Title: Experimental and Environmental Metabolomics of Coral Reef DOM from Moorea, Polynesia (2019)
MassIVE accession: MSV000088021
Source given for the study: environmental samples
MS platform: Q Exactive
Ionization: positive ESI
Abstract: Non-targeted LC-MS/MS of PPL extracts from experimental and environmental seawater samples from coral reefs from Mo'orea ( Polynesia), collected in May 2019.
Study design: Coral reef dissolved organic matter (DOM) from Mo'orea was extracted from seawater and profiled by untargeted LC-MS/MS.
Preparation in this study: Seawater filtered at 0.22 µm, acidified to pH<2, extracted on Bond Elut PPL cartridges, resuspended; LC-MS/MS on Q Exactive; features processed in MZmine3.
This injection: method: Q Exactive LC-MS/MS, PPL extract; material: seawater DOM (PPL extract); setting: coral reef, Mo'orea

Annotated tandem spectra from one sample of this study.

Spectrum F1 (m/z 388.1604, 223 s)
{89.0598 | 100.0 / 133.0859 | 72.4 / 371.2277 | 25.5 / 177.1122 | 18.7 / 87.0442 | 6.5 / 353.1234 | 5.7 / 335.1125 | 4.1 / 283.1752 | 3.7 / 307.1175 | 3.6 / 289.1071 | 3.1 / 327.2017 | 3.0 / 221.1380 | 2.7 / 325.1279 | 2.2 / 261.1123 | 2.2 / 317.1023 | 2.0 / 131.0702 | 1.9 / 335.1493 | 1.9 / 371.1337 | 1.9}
Likely formula C17H22O9 ([M+NH4]+, ion C17H26NO9+). Estimated probability 0.87.

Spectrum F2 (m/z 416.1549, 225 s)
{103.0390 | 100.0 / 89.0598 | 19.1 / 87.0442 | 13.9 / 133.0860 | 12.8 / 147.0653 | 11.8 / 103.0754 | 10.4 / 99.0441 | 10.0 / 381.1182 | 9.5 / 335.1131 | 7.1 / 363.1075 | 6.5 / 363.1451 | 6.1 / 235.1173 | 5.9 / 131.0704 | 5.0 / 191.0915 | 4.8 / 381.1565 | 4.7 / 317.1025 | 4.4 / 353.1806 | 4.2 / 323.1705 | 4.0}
Likely formula C18H22O10 ([M+NH4]+, ion C18H26NO10+). Estimated probability 0.93.

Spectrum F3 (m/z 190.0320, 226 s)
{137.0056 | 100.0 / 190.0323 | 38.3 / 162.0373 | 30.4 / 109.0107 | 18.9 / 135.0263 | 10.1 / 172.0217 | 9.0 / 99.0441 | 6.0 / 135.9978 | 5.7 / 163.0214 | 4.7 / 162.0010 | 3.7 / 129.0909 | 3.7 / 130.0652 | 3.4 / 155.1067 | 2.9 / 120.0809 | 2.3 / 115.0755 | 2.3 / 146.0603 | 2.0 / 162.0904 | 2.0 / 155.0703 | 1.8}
Ion formula C10H8NOS+; adduct and structure open. Estimated probability 0.99.

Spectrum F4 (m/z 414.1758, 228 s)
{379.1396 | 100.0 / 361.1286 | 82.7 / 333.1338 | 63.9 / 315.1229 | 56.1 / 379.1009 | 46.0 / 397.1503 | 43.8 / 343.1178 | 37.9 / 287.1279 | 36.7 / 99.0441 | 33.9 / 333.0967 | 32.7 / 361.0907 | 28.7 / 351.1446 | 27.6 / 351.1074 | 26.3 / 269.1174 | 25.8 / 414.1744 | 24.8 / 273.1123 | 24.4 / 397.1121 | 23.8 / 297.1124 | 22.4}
Likely formula C19H24O9 ([M+NH4]+, ion C19H28NO9+). Estimated probability 0.98.

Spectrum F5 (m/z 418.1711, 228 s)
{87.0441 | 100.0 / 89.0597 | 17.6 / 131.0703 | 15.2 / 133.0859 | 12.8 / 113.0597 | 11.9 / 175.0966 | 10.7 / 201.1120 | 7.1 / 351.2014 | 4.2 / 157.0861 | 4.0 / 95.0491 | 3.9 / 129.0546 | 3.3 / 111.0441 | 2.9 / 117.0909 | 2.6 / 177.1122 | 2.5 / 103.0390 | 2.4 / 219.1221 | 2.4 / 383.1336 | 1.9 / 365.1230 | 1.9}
Tentative composition C18H28NO10+. Estimated probability 0.75.

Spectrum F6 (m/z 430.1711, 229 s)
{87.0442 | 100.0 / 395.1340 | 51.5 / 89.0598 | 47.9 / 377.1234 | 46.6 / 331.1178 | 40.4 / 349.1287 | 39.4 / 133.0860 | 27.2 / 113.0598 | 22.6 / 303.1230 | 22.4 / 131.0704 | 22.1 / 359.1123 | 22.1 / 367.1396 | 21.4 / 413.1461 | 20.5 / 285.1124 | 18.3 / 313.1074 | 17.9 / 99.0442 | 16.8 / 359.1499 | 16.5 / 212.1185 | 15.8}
Likely formula C19H24O10 ([M+NH4]+, ion C19H28NO10+). Estimated probability 0.98.

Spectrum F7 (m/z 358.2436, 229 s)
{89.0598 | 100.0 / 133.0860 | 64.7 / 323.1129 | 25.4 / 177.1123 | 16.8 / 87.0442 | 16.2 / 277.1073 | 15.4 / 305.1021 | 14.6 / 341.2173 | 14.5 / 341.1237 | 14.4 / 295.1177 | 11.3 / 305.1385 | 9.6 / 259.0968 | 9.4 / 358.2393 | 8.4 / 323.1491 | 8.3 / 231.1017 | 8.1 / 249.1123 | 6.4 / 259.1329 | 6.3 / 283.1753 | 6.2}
Likely formula C15H32O8 ([M+NH4]+, ion C15H36NO8+). Class: Organooxygen compounds. Estimated probability 1.00.
Possible structures for C15H32O8 [M+NH4]+ (probability): 0.08 COCCOCCOCCOCCOCCOCCOCCO; 0.05 OCCCOCCOCCOCCOCCOCCOCCO; 0.87 not listed

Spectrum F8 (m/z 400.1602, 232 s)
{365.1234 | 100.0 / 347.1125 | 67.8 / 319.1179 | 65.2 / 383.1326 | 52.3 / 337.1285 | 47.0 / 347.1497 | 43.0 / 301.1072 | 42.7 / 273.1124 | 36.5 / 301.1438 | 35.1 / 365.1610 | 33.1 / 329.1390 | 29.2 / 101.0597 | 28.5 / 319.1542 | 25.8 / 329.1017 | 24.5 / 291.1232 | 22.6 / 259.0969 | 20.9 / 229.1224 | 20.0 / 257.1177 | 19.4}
Likely formula C18H22O9 ([M+NH4]+, ion C18H26NO9+). Estimated probability 0.98.

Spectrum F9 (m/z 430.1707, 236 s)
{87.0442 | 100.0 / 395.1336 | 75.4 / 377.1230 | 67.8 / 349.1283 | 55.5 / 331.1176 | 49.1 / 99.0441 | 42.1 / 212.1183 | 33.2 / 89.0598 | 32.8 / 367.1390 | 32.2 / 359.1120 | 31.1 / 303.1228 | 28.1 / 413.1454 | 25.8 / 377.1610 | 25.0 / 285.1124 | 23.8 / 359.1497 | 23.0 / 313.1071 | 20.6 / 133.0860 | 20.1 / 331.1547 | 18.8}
Ion formula C19H28NO10+; adduct and structure open. Estimated probability 1.00.

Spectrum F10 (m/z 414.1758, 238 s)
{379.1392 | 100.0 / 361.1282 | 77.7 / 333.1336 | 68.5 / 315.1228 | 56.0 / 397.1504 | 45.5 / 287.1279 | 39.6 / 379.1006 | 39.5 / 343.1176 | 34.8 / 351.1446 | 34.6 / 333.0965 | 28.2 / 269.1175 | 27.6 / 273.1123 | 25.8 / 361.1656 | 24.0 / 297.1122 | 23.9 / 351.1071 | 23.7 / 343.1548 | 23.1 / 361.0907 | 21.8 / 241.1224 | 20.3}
Likely formula C19H24O9 ([M+NH4]+, ion C19H28NO9+). Estimated probability 0.97.

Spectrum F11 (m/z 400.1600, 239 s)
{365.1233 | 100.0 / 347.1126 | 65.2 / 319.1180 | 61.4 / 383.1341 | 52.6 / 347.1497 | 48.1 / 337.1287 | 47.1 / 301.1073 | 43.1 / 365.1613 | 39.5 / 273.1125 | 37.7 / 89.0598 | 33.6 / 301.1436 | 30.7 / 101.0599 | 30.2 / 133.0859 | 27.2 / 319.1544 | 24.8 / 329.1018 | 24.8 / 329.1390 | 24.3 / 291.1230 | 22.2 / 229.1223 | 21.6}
Ion formula C18H26NO9+; adduct and structure open. Estimated probability 1.00.

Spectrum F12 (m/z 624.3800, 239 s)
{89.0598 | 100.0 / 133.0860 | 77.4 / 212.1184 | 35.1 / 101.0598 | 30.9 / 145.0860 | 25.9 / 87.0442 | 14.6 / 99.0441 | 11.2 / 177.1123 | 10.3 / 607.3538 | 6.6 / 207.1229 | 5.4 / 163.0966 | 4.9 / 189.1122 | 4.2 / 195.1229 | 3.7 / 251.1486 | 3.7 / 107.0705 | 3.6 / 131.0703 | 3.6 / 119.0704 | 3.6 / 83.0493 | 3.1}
Likely formula C26H54O15 ([M+NH4]+, ion C26H58NO15+). Estimated probability 0.95.

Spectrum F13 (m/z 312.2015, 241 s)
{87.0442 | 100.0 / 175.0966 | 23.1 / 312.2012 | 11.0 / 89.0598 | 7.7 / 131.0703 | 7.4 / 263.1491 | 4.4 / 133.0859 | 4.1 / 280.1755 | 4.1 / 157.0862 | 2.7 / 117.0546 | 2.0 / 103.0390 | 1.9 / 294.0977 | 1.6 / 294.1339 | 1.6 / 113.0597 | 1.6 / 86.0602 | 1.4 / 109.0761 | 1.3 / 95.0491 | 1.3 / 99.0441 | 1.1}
Likely formula C13H26O7 ([M+NH4]+, ion C13H30NO7+). Estimated probability 0.99.
Possible structures for C13H26O7 [M+NH4]+ (probability): 0.18 COCCOCCOCCOCCOCCOC(C)=O; 0.07 2-methoxy-1,4,7,10,13,16-hexaoxacyclooctadecane, COC1COCCOCCOCCOCCOCCO1; 0.03 COCCOCCOCCOCCOCCOCC=O; 0.72 not listed

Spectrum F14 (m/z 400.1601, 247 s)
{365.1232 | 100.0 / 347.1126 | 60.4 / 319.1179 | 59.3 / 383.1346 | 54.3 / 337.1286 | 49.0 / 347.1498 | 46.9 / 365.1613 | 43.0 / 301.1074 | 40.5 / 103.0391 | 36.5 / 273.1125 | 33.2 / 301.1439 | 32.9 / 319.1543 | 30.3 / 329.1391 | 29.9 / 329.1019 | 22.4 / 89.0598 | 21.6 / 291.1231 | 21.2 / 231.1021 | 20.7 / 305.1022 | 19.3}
Likely formula C18H22O9 ([M+NH4]+, ion C18H26NO9+). Estimated probability 0.98.

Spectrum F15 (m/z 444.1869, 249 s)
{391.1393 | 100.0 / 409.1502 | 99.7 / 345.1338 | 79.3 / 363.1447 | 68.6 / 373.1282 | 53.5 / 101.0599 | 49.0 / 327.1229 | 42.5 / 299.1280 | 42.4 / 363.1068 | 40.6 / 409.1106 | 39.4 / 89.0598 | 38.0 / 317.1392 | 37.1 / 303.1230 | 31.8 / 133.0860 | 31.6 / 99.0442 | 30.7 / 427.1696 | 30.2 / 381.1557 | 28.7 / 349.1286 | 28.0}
Likely formula C20H26O10 ([M+NH4]+, ion C20H30NO10+). Estimated probability 0.96.

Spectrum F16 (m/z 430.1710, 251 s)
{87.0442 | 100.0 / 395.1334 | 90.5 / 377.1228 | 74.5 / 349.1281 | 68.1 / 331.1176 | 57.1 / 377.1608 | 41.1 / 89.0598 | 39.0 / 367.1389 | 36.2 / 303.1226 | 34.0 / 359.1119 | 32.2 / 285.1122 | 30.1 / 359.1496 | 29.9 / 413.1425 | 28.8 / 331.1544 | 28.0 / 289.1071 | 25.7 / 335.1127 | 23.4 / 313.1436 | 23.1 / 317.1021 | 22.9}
Likely formula C19H24O10 ([M+NH4]+, ion C19H28NO10+). Estimated probability 0.96.

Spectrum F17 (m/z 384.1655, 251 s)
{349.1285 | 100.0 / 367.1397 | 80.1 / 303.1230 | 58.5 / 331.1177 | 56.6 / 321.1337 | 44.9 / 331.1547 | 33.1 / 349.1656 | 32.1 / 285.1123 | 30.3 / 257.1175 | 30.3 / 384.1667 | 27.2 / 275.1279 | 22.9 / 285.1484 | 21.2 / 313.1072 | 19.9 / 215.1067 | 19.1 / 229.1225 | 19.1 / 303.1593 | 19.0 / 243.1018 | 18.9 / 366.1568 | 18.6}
Ion formula C18H26NO8+; adduct and structure open. Estimated probability 1.00.

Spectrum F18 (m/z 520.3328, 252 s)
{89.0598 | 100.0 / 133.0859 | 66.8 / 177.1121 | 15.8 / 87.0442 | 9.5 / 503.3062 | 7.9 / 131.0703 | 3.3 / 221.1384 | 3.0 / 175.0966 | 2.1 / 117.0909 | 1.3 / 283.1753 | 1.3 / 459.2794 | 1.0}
C22H46O12, seen as [M+NH4]+. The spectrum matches undecaethylene glycol, OCCOCCOCCOCCOCCOCCOCCOCCOCCOCCOCCO (MSI level 2). Belongs to Organooxygen compounds.

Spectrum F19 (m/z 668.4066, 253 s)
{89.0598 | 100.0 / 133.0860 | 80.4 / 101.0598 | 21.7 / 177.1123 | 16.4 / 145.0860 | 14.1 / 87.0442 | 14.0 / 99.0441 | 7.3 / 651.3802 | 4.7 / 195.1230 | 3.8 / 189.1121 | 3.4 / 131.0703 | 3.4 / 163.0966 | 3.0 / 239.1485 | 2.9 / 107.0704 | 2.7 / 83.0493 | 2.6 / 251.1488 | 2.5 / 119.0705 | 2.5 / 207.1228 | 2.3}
Likely formula C28H58O16 ([M+NH4]+, ion C28H62NO16+). Estimated probability 0.96.

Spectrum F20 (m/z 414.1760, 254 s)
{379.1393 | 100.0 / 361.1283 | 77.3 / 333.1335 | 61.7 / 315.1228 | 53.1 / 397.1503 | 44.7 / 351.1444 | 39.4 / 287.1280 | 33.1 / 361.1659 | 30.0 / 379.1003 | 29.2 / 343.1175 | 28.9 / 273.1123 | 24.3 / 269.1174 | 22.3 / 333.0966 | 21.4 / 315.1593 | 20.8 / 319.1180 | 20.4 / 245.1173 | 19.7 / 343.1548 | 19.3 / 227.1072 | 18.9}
Likely formula C19H24O9 ([M+NH4]+, ion C19H28NO9+). Estimated probability 0.98.
